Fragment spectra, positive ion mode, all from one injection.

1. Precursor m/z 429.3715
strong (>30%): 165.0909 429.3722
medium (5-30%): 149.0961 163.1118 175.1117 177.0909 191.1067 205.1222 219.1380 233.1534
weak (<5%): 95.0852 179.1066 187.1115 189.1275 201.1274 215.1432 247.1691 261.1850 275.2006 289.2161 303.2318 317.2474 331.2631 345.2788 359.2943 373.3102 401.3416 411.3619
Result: Composition C29H49O2+; not identified further. (p = 0.99). RT 45.9 min.
Peak assignments: m/z 429.3722 C29H49O2+ (precursor) | m/z 401.3416 C27H45O2+ (C2H4 lost) | m/z 303.2318 C20H31O2+ (C9H18 lost) | m/z 289.2161 C19H29O2+ (C10H20 lost) | m/z 233.1534 C15H21O2+ (C14H28 lost) | m/z 219.1380 C14H19O2+ | m/z 205.1222 C13H17O2+ | m/z 191.1067 C12H15O2+ | m/z 177.0909 C11H13O2+ | m/z 175.1117 C12H15O+ | m/z 165.0909 C10H13O2+ | m/z 163.1118 C11H15O+ | m/z 149.0961 C10H13O+

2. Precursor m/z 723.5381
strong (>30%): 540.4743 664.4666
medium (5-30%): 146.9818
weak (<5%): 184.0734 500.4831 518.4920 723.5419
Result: Lipid SM 34:2;O2 (C39H77N2O6P, [M+Na]+); chains and positions are not fixed. (p = 0.98). RT 46.3 min.
Peak assignments: m/z 723.5419 C39H77N2NaO6P+ (precursor) | m/z 664.4666 C36H68NNaO6P+ (C3H9N lost) | m/z 146.9818 C2H5NaO4P+

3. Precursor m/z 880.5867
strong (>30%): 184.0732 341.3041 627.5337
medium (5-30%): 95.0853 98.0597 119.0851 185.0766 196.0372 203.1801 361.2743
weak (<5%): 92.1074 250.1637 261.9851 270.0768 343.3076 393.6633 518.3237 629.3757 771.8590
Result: Lipid: PC 44:11 (C52H82NO8P, [M+H]+). RT 49.2 min.
Peak assignments: m/z 627.5337 C41H71O4+ | m/z 361.2743 C23H37O3+ | m/z 341.3041 C21H41O3+ | m/z 270.0768 C15H12NO4+ | m/z 203.1801 C15H23+ | m/z 196.0372 C5H11NO5P+ | m/z 184.0732 C5H15NO4P+ | m/z 119.0851 C9H11+ | m/z 98.0597 C5H8NO+ | m/z 95.0853 C7H11+

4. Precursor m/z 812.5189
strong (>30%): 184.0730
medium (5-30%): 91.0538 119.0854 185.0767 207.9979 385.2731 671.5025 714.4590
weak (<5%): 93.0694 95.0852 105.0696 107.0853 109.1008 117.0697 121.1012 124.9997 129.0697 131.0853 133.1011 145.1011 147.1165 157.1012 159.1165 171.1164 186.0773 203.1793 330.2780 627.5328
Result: Composition C47H75NO8P+; not identified further. (p = 0.97). RT 49.8 min.
Peak assignments: m/z 671.5025 C45H67O4+ (C2H8NO4P lost) | m/z 385.2731 C25H37O3+ | m/z 184.0730 C5H15NO4P+ | m/z 133.1011 C10H13+ | m/z 131.0853 C10H11+ | m/z 119.0854 C9H11+ | m/z 105.0696 C8H9+ | m/z 93.0694 C7H9+ | m/z 91.0538 C7H7+

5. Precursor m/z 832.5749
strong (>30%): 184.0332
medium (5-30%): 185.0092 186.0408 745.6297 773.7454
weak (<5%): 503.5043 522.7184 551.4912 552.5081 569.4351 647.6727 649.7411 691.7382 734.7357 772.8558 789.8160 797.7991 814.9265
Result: Unassigned. RT 50.0 min.

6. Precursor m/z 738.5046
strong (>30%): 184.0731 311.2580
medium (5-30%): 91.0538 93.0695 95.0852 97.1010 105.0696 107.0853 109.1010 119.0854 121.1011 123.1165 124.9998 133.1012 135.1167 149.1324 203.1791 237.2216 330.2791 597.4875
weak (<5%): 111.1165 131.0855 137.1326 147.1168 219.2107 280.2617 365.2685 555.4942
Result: Composition C41H73NO8P+; not identified further. (p = 1.00). RT 50.1 min.
Peak assignments: m/z 597.4875 C39H65O4+ (C2H8NO4P lost) | m/z 330.2791 C22H36NO+ | m/z 311.2580 C19H35O3+ | m/z 237.2216 C16H29O+ | m/z 219.2107 C16H27+ | m/z 203.1791 C15H23+ | m/z 184.0731 C5H15NO4P+ | m/z 149.1324 C11H17+ | m/z 147.1168 C11H15+ | m/z 135.1167 C10H15+ | m/z 133.1012 C10H13+ | m/z 131.0855 C10H11+ | m/z 124.9998 C2H6O4P+ | m/z 123.1165 C9H15+ | m/z 121.1011 C9H13+ | m/z 119.0854 C9H11+ | m/z 109.1010 C8H13+ | m/z 107.0853 C8H11+ | m/z 105.0696 C8H9+ | m/z 97.1010 C7H13+ | m/z 95.0852 C7H11+ | m/z 93.0695 C7H9+ | m/z 91.0538 C7H7+

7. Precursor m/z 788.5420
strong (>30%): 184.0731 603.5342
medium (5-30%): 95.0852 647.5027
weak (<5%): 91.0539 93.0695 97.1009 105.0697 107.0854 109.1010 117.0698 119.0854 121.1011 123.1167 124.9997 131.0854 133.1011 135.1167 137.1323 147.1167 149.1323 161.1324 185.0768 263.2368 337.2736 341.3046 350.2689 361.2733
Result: Lipid: PS 36:2 (C42H78NO10P, [M+H]+). RT 50.7 min.
Peak assignments: m/z 603.5342 C39H71O4+ (C3H8NO6P lost) | m/z 263.2368 C18H31O+ | m/z 109.1010 C8H13+ | m/z 95.0852 C7H11+

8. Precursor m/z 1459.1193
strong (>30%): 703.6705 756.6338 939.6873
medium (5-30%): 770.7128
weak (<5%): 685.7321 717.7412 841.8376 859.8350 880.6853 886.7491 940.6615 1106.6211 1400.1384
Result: Unknown. RT 51.0 min.

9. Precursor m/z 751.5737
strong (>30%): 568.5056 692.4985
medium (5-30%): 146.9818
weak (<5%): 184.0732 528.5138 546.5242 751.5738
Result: Lipid SM 36:2;O2 (C41H81N2O6P, [M+Na]+); chains and positions are not fixed. (p = 1.00). RT 52.1 min.
Peak assignments: m/z 751.5738 C41H81N2NaO6P+ (precursor) | m/z 692.4985 C38H72NNaO6P+ (C3H9N lost) | m/z 146.9818 C2H5NaO4P+

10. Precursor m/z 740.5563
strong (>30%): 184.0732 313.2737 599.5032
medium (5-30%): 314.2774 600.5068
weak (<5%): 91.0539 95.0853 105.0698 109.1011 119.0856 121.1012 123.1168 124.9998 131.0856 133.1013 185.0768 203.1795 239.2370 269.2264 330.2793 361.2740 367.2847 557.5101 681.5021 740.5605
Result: [M+H]+ of PC O-34:4, C42H78NO7P (rule-based lipid annotation). Sum composition; the individual chains are not resolved. RT 53.3 min.
Peak assignments: m/z 740.5605 C42H79NO7P+ (precursor) | m/z 599.5032 C39H67O4+ (C3H12NO3P lost) | m/z 313.2737 C19H37O3+ | m/z 203.1795 C15H23+ | m/z 184.0732 C5H15NO4P+

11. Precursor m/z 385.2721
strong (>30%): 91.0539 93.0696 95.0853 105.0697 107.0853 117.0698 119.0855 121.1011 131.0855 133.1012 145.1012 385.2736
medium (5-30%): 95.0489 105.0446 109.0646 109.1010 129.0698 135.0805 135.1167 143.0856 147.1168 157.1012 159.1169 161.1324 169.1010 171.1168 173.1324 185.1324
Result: Composition C25H37O3+; not identified further. (p = 1.00). RT 54.8 min.
Peak assignments: m/z 385.2736 C25H37O3+ (precursor) | m/z 185.1324 C14H17+ | m/z 173.1324 C13H17+ | m/z 171.1168 C13H15+ | m/z 169.1010 C13H13+ | m/z 161.1324 C12H17+ | m/z 159.1169 C12H15+ | m/z 157.1012 C12H13+ | m/z 147.1168 C11H15+ | m/z 145.1012 C11H13+ | m/z 143.0856 C11H11+ | m/z 135.1167 C10H15+ | m/z 135.0805 C9H11O+ | m/z 133.1012 C10H13+ | m/z 131.0855 C10H11+ | m/z 129.0698 C10H9+ | m/z 121.1011 C9H13+ | m/z 119.0855 C9H11+ | m/z 117.0698 C9H9+ | m/z 109.1010 C8H13+ | m/z 109.0646 C7H9O+ | m/z 107.0853 C8H11+ | m/z 105.0697 C8H9+ | m/z 95.0853 C7H11+ | m/z 95.0489 C6H7O+ | m/z 93.0696 C7H9+ | m/z 91.0539 C7H7+

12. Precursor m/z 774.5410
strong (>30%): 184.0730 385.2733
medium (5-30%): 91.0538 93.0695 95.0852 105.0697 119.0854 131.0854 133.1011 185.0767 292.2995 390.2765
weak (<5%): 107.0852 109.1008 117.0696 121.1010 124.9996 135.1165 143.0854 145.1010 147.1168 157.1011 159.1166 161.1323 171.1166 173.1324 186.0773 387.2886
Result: Composition C45H77NO7P+; not identified further. Likely class: Glycerophospholipids. (p = 0.99). RT 54.9 min.
Peak assignments: m/z 390.2765 C20H41NO4P+ | m/z 385.2733 C25H37O3+ | m/z 292.2995 C20H38N+ | m/z 184.0730 C5H15NO4P+ | m/z 145.1010 C11H13+ | m/z 133.1011 C10H13+ | m/z 131.0854 C10H11+ | m/z 119.0854 C9H11+ | m/z 117.0696 C9H9+ | m/z 107.0852 C8H11+ | m/z 105.0697 C8H9+ | m/z 95.0852 C7H11+ | m/z 93.0695 C7H9+ | m/z 91.0538 C7H7+

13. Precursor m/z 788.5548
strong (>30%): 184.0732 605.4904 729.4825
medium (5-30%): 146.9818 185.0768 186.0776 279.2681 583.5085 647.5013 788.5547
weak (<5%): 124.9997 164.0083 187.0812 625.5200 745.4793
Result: Lipid PC O-36:5 (C44H80NO7P, [M+Na]+); chains and positions are not fixed. (p = 0.90). RT 55.0 min.
Peak assignments: m/z 788.5547 C44H80NNaO7P+ (precursor) | m/z 729.4825 C41H71NaO7P+ (C3H9N lost) | m/z 279.2681 C19H35O+ | m/z 146.9818 C2H5NaO4P+

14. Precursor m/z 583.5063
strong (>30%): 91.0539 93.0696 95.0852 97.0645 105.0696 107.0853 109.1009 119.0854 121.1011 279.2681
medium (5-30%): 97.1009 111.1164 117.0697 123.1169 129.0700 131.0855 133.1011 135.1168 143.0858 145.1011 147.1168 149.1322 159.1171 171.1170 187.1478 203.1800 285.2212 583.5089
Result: Best ion formula, uncertain: C39H67O3+. (p = 0.51). RT 55.3 min.
Peak assignments: m/z 583.5089 C39H67O3+ (precursor) | m/z 285.2212 C20H29O+ | m/z 279.2681 C19H35O+ | m/z 203.1800 C15H23+ | m/z 187.1478 C14H19+ | m/z 171.1170 C13H15+ | m/z 159.1171 C12H15+ | m/z 149.1322 C11H17+ | m/z 147.1168 C11H15+ | m/z 145.1011 C11H13+ | m/z 143.0858 C11H11+ | m/z 135.1168 C10H15+ | m/z 133.1011 C10H13+ | m/z 131.0855 C10H11+ | m/z 129.0700 C10H9+ | m/z 123.1169 C9H15+ | m/z 121.1011 C9H13+ | m/z 119.0854 C9H11+ | m/z 117.0697 C9H9+ | m/z 111.1164 C8H15+ | m/z 109.1009 C8H13+ | m/z 107.0853 C8H11+ | m/z 105.0696 C8H9+ | m/z 97.1009 C7H13+ | m/z 97.0645 C6H9O+ | m/z 95.0852 C7H11+ | m/z 93.0696 C7H9+ | m/z 91.0539 C7H7+

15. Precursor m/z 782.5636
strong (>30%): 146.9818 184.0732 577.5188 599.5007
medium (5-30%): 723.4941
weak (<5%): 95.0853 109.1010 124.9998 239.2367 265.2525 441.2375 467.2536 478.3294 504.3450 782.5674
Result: Composition C42H82NNaO8P+; not identified further. (p = 0.97). RT 55.7 min.
Peak assignments: m/z 782.5674 C42H82NNaO8P+ (precursor) | m/z 723.4941 C39H73NaO8P+ (C3H9N lost) | m/z 146.9818 C2H5NaO4P+

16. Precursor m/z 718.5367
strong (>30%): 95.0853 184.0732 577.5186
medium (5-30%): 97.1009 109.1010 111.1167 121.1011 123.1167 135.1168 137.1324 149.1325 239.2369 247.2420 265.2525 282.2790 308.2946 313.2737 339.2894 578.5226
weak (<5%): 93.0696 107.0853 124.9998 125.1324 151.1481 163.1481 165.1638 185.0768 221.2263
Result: Composition C39H77NO8P+; not identified further. Likely class: Glycerophospholipids. (p = 1.00). RT 56.0 min.
Peak assignments: m/z 577.5186 C37H69O4+ (C2H8NO4P lost) | m/z 339.2894 C21H39O3+ | m/z 313.2737 C19H37O3+ | m/z 308.2946 C20H38NO+ | m/z 282.2790 C18H36NO+ | m/z 265.2525 C18H33O+ | m/z 247.2420 C18H31+ | m/z 239.2369 C16H31O+ | m/z 184.0732 C5H15NO4P+ | m/z 165.1638 C12H21+ | m/z 151.1481 C11H19+ | m/z 149.1325 C11H17+ | m/z 137.1324 C10H17+ | m/z 135.1168 C10H15+ | m/z 124.9998 C2H6O4P+ | m/z 123.1167 C9H15+ | m/z 121.1011 C9H13+ | m/z 111.1167 C8H15+ | m/z 109.1010 C8H13+ | m/z 97.1009 C7H13+ | m/z 95.0853 C7H11+ | m/z 93.0696 C7H9+

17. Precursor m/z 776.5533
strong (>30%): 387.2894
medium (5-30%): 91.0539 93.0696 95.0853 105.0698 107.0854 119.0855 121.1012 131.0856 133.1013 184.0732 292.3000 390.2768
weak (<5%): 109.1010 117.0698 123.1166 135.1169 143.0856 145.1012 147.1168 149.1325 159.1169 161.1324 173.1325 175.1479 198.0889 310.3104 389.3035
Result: Composition C45H79NO7P+; not identified further. (p = 1.00). RT 56.1 min.
Peak assignments: m/z 387.2894 C25H39O3+ | m/z 292.3000 C20H38N+ | m/z 184.0732 C5H15NO4P+ | m/z 145.1012 C11H13+ | m/z 135.1169 C10H15+ | m/z 133.1013 C10H13+ | m/z 131.0856 C10H11+ | m/z 121.1012 C9H13+ | m/z 119.0855 C9H11+ | m/z 109.1010 C8H13+ | m/z 107.0854 C8H11+ | m/z 105.0698 C8H9+ | m/z 95.0853 C7H11+ | m/z 93.0696 C7H9+ | m/z 91.0539 C7H7+

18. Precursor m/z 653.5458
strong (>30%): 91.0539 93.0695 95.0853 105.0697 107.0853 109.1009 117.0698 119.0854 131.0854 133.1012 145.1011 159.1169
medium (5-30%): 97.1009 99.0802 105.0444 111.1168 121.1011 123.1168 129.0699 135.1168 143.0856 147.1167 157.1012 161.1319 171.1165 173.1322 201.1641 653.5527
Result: Composition C43H73O4+; not identified further. (p = 0.98). RT 57.3 min.
Peak assignments: m/z 653.5527 C43H73O4+ (precursor) | m/z 201.1641 C15H21+ | m/z 173.1322 C13H17+ | m/z 171.1165 C13H15+ | m/z 161.1319 C12H17+ | m/z 159.1169 C12H15+ | m/z 157.1012 C12H13+ | m/z 147.1167 C11H15+ | m/z 145.1011 C11H13+ | m/z 143.0856 C11H11+ | m/z 135.1168 C10H15+ | m/z 133.1012 C10H13+ | m/z 131.0854 C10H11+ | m/z 129.0699 C10H9+ | m/z 123.1168 C9H15+ | m/z 121.1011 C9H13+ | m/z 119.0854 C9H11+ | m/z 117.0698 C9H9+ | m/z 111.1168 C8H15+ | m/z 109.1009 C8H13+ | m/z 107.0853 C8H11+ | m/z 105.0697 C8H9+ | m/z 99.0802 C6H11O+ | m/z 97.1009 C7H13+ | m/z 95.0853 C7H11+ | m/z 93.0695 C7H9+ | m/z 91.0539 C7H7+

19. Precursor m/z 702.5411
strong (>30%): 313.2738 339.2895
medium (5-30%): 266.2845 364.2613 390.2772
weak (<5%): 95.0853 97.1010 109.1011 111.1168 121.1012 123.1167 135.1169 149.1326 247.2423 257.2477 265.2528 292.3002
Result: Composition C39H77NO7P+; not identified further. (p = 0.99). RT 57.7 min.
Peak assignments: m/z 390.2772 C20H41NO4P+ | m/z 339.2895 C21H39O3+ | m/z 313.2738 C19H37O3+ | m/z 266.2845 C18H36N+

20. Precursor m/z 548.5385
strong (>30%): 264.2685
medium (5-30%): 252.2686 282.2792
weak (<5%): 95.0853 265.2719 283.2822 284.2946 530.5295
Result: Cer 18:1;O2/18:0, C36H71NO3, [M+H-H2O]+; ceramide by its class-specific fragments. Double-bond positions are not determined. RT 58.6 min.
Peak assignments: m/z 282.2792 C18H36NO+ | m/z 264.2685 C18H34N+ | m/z 252.2686 C17H34N+

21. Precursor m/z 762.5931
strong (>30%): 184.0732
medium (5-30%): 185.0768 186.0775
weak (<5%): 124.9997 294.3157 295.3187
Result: C42H85NO8P+; most likely C42H84NO8P as [M+H]+. No structure assigned. (p = 1.00). RT 58.7 min.
Peak assignments: m/z 184.0732 C5H15NO4P+

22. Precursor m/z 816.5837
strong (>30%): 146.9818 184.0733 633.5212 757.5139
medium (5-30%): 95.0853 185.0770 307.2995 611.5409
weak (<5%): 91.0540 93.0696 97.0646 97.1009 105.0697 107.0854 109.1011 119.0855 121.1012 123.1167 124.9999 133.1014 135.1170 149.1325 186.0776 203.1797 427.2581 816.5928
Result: C46H84NNaO7P+; most likely C46H84NO7P as [M+Na]+. No structure assigned. (p = 0.91). RT 58.9 min.
Peak assignments: m/z 816.5928 C46H84NNaO7P+ (precursor) | m/z 757.5139 C43H75NaO7P+ (C3H9N lost) | m/z 611.5409 C41H71O3+ | m/z 307.2995 C21H39O+ | m/z 146.9818 C2H5NaO4P+ | m/z 121.1012 C9H13+ | m/z 95.0853 C7H11+

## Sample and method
Organism: Papio anubis
MS platform: LTQ Orbitrap Velos (Thermo Scientific)
Study design: Study of how moderate maternal nutrient restriction causing intrauterine growth restriction affects fetal baboon cardiac tissue. Lipidomics of fetal heart tissue was done, with fetuses from control-fed or 70% diet-restricted mothers.
Material: fetal cardiac tissue
Project: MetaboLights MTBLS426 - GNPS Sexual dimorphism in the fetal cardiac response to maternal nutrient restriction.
